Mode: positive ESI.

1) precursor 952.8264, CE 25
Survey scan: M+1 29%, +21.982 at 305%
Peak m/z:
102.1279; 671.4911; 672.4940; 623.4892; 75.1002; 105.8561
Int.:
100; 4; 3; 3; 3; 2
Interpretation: Ion formula C61H110NO6+; adduct and structure open. Eluted at 932 s.

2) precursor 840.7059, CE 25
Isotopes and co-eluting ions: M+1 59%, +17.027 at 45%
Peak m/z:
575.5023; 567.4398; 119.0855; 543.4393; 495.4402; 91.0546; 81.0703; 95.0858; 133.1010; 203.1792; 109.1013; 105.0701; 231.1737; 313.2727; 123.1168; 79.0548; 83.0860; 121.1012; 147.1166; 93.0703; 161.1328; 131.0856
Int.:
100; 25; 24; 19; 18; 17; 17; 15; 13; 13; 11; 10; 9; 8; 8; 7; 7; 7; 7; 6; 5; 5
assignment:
C37H67O4+; C37H59O4+; C9H11+; -; C31H59O4+; C7H7+; C6H9+; C7H11+; C10H13+; C15H23+; C8H13+; C8H9+; -; -; C9H15+; C6H7+; C6H11+; C9H13+; C11H15+; C7H9+; C12H17+; C10H11+
Interpretation: triacylglycerol; TG 50:6; C53H90O6; [M+NH4]+. Eluted at 932 s.

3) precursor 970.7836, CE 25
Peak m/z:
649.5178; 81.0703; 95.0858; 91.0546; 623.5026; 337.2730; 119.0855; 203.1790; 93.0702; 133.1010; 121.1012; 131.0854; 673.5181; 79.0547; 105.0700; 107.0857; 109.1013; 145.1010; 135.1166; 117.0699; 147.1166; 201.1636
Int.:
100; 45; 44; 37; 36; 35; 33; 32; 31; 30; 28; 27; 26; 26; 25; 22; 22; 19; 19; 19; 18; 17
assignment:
C43H69O4+; C6H9+; C7H11+; C7H7+; C41H67O4+; C21H37O3+; C9H11+; C15H23+; C7H9+; C10H13+; C9H13+; C10H11+; C45H69O4+; C6H7+; C8H9+; C8H11+; C8H13+; C11H13+; C10H15+; C9H9+; C11H15+; C15H21+
Interpretation: Level 3: TG 60:11 | C63H100O6 | [M+NH4]+. Eluted at 933 s.

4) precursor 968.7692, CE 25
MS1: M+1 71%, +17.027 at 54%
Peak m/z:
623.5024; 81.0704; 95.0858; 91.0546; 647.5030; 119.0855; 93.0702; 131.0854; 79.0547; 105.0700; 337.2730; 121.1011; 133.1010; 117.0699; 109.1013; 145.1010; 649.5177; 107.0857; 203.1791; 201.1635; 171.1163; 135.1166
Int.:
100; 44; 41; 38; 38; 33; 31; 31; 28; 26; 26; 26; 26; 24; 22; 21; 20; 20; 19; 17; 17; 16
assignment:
C41H67O4+; C6H9+; C7H11+; C7H7+; C43H67O4+; C9H11+; C7H9+; C10H11+; C6H7+; C8H9+; C21H37O3+; C9H13+; C10H13+; C9H9+; C8H13+; C11H13+; C43H69O4+; C8H11+; C15H23+; C15H21+; C13H15+; C10H15+
Interpretation: Level 3: TG 60:12 | C63H98O6 | [M+NH4]+. Eluted at 933 s.

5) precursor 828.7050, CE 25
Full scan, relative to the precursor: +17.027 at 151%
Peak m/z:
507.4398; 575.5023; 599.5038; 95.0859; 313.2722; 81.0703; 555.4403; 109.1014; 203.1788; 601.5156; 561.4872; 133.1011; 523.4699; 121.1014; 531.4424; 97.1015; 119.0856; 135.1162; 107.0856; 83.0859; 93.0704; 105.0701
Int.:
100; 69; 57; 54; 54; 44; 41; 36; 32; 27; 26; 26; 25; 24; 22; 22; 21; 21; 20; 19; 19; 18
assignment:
C32H59O4+; C37H67O4+; C39H67O4+; C7H11+; -; C6H9+; C36H59O4+; C8H13+; -; -; C36H65O4+; C10H13+; -; C9H13+; C34H59O4+; C7H13+; C9H11+; C10H15+; C8H11+; C6H11+; C7H9+; C8H9+
Interpretation: Level 3: TG 49:5 | C52H90O6 | [M+NH4]+. Eluted at 933 s.

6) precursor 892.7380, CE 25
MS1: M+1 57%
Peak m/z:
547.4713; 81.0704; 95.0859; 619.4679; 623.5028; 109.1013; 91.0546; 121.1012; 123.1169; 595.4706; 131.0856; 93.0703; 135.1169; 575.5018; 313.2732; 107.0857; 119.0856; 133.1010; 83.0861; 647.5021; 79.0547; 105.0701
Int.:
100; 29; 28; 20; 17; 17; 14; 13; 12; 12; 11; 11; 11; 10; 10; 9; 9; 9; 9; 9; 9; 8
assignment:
C35H63O4+; C6H9+; C7H11+; -; C41H67O4+; C8H13+; C7H7+; C9H13+; C9H15+; C39H63O4+; C10H11+; C7H9+; C10H15+; -; C19H37O3+; C8H11+; C9H11+; C10H13+; C6H11+; C43H67O4+; C6H7+; C8H9+
Interpretation: [M+NH4]+ of TG 54:8, C57H94O6 (rule-based lipid annotation). Eluted at 934 s.

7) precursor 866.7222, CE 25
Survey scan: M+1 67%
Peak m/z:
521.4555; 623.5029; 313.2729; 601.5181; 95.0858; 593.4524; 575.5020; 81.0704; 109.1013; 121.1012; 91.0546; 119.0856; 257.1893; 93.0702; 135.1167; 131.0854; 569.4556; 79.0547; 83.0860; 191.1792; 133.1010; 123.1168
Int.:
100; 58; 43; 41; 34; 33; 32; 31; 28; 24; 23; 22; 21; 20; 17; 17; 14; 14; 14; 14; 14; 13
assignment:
C33H61O4+; C41H67O4+; -; C39H69O4+; C7H11+; -; C37H67O4+; C6H9+; C8H13+; C9H13+; C7H7+; C9H11+; -; C7H9+; C10H15+; C10H11+; C37H61O4+; C6H7+; C6H11+; C14H23+; C10H13+; C9H15+
Interpretation: Ion C55H96NO6+, likely [M+NH4]+ of C55H92O6; structure open. Class: Glycerolipids. Eluted at 934 s.

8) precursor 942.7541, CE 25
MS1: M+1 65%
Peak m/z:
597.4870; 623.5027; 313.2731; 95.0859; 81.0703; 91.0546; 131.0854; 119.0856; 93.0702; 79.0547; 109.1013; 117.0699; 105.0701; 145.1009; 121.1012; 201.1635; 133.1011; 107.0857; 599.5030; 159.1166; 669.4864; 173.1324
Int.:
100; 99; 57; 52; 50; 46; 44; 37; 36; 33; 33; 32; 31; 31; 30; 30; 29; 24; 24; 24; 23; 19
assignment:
C39H65O4+; C41H67O4+; C19H37O3+; C7H11+; C6H9+; C7H7+; C10H11+; C9H11+; C7H9+; C6H7+; C8H13+; C9H9+; C8H9+; C11H13+; C9H13+; C15H21+; C10H13+; C8H11+; C39H67O4+; C12H15+; C45H65O4+; C13H17+
Interpretation: Level 3: TG 58:11 | C61H96O6 | [M+NH4]+. Eluted at 934 s.

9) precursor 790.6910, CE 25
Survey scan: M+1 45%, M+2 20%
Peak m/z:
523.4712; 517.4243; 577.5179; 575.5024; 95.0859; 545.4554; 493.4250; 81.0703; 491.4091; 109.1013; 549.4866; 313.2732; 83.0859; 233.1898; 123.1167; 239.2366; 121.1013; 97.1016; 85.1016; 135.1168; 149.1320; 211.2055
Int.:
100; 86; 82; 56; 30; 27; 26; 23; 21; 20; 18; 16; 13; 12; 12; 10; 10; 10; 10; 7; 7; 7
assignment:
C33H63O4+; C33H57O4+; C37H69O4+; C37H67O4+; C7H11+; C35H61O4+; C31H57O4+; C6H9+; C31H55O4+; C8H13+; C35H65O4+; C19H37O3+; C6H11+; C16H25O+; C9H15+; C16H31O+; C9H13+; C7H13+; C6H13+; C10H15+; C11H17+; C14H27O+
Interpretation: Lipid: TG 46:3 (C49H88O6, [M+NH4]+). Eluted at 935 s.

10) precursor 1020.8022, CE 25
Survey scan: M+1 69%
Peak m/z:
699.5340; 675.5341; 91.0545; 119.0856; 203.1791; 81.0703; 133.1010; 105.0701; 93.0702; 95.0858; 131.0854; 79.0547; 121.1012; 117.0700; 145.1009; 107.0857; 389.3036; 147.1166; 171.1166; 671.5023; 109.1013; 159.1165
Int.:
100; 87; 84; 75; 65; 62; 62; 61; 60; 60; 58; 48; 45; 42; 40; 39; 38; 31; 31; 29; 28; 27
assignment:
C47H71O4+; C45H71O4+; C7H7+; C9H11+; C15H23+; C6H9+; C10H13+; C8H9+; C7H9+; C7H11+; C10H11+; C6H7+; C9H13+; C9H9+; C11H13+; C8H11+; -; C11H15+; C13H15+; C45H67O4+; C8H13+; C12H15+
Interpretation: Ion C67H106NO6+, likely [M+NH4]+ of C67H102O6; structure open. Eluted at 935 s.

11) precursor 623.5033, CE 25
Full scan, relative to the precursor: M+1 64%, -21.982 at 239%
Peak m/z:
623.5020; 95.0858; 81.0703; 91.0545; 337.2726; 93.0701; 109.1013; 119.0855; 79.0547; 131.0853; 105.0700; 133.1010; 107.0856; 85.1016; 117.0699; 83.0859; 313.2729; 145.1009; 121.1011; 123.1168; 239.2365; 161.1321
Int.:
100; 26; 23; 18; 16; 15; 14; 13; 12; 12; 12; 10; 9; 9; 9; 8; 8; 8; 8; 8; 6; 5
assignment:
C41H67O4+ (precursor); C7H11+; C6H9+; C7H7+; -; C7H9+; C8H13+; C9H11+; C6H7+; C10H11+; C8H9+; C10H13+; C8H11+; C6H13+; C9H9+; C6H11+; -; C11H13+; C9H13+; C9H15+; C16H31O+; C12H17+
Interpretation: Ion C41H67O4+, likely [M+H-H2O]+ of C41H68O5; structure open. Eluted at 936 s.

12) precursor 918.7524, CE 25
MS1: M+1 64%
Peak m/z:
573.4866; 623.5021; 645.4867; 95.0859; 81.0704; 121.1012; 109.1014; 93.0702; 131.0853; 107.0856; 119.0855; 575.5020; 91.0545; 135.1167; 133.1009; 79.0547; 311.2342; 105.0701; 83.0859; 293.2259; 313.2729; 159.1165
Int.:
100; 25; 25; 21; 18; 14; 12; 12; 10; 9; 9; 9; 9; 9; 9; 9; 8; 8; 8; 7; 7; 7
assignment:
C37H65O4+; C41H67O4+; C43H65O4+; C7H11+; C6H9+; C9H13+; C8H13+; C7H9+; C10H11+; C8H11+; C9H11+; C37H67O4+; C7H7+; C10H15+; C10H13+; C6H7+; -; C8H9+; C6H11+; C22H29+; -; C12H15+
Interpretation: [M+NH4]+ of TG 56:9, C59H96O6 (rule-based lipid annotation). Eluted at 936 s.

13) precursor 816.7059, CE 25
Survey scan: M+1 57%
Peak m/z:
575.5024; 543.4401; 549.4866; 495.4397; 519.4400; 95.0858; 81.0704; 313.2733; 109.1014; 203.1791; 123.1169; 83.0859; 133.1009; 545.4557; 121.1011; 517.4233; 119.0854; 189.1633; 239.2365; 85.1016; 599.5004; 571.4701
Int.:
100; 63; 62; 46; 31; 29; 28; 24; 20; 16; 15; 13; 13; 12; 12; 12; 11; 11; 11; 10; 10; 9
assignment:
C37H67O4+; C35H59O4+; C35H65O4+; C31H59O4+; C33H59O4+; C7H11+; C6H9+; C19H37O3+; C8H13+; C15H23+; C9H15+; C6H11+; C10H13+; C35H61O4+; C9H13+; -; C9H11+; C14H21+; C16H31O+; C6H13+; -; -
Interpretation: triacylglycerol; TG 48:4; C51H90O6; [M+NH4]+. Eluted at 936 s.

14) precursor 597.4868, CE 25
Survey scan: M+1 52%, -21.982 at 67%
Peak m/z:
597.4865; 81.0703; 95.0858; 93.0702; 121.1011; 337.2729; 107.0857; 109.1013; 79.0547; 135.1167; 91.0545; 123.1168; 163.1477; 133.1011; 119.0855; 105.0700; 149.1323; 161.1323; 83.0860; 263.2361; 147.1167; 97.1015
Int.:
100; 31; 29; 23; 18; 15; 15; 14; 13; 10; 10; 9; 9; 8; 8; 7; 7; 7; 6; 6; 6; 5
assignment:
C39H65O4+ (precursor); C6H9+; C7H11+; C7H9+; C9H13+; C21H37O3+; C8H11+; C8H13+; C6H7+; C10H15+; C7H7+; C9H15+; C12H19+; C10H13+; C9H11+; C8H9+; C11H17+; C12H17+; C6H11+; -; C11H15+; C7H13+
Interpretation: Ion formula C39H65O4+; adduct and structure open. Eluted at 937 s.

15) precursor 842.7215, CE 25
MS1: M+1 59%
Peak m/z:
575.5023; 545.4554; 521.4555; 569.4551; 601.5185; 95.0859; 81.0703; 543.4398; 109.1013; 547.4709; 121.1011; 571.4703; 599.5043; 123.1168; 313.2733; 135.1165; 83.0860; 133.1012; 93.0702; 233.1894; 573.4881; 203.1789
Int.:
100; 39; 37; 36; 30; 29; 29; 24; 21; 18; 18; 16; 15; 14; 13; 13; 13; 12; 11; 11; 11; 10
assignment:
C37H67O4+; C35H61O4+; C33H61O4+; C37H61O4+; C39H69O4+; C7H11+; C6H9+; C35H59O4+; C8H13+; C35H63O4+; C9H13+; -; C39H67O4+; C9H15+; C19H37O3+; C10H15+; C6H11+; C10H13+; C7H9+; C16H25O+; C37H65O4+; C15H23+
Interpretation: [M+NH4]+ of TG 50:5, C53H92O6 (rule-based lipid annotation). Eluted at 937 s.

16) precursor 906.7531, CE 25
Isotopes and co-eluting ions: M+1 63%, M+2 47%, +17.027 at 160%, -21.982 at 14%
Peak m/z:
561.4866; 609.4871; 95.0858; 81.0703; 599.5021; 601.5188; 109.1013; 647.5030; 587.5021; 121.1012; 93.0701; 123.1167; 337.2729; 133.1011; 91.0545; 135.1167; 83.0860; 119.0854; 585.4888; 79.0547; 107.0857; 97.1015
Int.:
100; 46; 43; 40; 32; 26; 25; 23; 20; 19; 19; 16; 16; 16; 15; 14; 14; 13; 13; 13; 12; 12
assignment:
C36H65O4+; C40H65O4+; C7H11+; C6H9+; C39H67O4+; C39H69O4+; C8H13+; C43H67O4+; C38H67O4+; C9H13+; C7H9+; C9H15+; -; C10H13+; C7H7+; C10H15+; C6H11+; C9H11+; C38H65O4+; C6H7+; C8H11+; C7H13+
Interpretation: triacylglycerol; TG 55:8; C58H96O6; [M+NH4]+. Sum composition; the individual chains are not resolved. Eluted at 937 s.

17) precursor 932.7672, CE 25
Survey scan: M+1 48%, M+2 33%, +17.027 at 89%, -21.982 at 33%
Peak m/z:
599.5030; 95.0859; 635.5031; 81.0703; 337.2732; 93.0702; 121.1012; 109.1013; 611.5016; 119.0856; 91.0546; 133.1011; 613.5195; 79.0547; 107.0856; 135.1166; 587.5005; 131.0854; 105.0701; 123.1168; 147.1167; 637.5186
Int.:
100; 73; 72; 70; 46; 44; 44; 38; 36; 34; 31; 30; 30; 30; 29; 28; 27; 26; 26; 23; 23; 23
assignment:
C39H67O4+; C7H11+; C42H67O4+; C6H9+; C21H37O3+; C7H9+; C9H13+; C8H13+; -; C9H11+; C7H7+; C10H13+; C40H69O4+; C6H7+; C8H11+; C10H15+; -; C10H11+; C8H9+; C9H15+; C11H15+; C42H69O4+
Interpretation: triacylglycerol; TG 57:9; C60H98O6; [M+NH4]+. Eluted at 938 s.

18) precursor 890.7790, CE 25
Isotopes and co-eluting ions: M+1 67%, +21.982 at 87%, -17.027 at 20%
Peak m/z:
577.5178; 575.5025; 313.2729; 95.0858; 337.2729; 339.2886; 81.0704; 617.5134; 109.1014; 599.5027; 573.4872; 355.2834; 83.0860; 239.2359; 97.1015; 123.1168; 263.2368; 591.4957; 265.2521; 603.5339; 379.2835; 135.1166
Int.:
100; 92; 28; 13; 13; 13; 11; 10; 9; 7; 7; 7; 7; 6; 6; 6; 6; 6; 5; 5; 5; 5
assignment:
C37H69O4+; C37H67O4+; -; C7H11+; -; C21H39O3+; C6H9+; C39H69O5+; C8H13+; -; C37H65O4+; C21H39O4+; C6H11+; -; C7H13+; C9H15+; C18H31O+; -; C18H33O+; C39H71O4+; C23H39O4+; C10H15+
Interpretation: Tentative composition C55H104NO7+. Eluted at 938 s.

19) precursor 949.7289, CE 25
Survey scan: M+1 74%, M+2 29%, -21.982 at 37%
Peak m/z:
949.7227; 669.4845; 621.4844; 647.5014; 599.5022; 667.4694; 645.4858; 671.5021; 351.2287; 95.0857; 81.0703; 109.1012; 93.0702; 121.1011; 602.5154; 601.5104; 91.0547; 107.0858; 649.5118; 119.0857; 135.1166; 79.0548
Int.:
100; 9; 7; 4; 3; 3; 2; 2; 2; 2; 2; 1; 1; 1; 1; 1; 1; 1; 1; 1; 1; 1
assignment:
C61H98NaO6+ (precursor); C43H66NaO4+; C39H66NaO4+; C41H68NaO4+; -; C43H64NaO4+; C41H66NaO4+; -; C22H32NaO2+; C7H11+; C6H9+; C8H13+; C7H9+; C9H13+; -; -; C7H7+; C8H11+; -; C9H11+; C10H15+; C6H7+
Interpretation: Ion C61H98NaO6+, likely [M+Na]+ of C61H98O6; structure open. Eluted at 939 s.

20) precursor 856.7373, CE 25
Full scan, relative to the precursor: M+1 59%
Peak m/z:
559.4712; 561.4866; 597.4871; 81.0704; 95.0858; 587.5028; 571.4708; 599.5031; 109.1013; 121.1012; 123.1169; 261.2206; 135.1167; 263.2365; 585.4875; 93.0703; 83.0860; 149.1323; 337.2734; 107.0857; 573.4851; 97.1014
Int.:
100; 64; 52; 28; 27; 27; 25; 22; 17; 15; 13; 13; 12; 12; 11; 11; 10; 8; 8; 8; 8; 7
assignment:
C36H63O4+; C36H65O4+; C39H65O4+; C6H9+; C7H11+; C38H67O4+; C37H63O4+; C39H67O4+; C8H13+; C9H13+; C9H15+; -; C10H15+; C18H31O+; C38H65O4+; C7H9+; C6H11+; C11H17+; C21H37O3+; C8H11+; -; C7H13+
Interpretation: triacylglycerol; TG 51:5; C54H94O6; [M+NH4]+. Eluted at 939 s.

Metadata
Organism or sample type: Mus musculus
Mass spectrometer: Thermo Q Exactive Plus Orbitrap
Time: 3 h NAC
Method: positive mode, reversed phase C18
Treatment: 24 h fasting then N-acetylcysteine
Material: liver
Genotype: wild type
Sample: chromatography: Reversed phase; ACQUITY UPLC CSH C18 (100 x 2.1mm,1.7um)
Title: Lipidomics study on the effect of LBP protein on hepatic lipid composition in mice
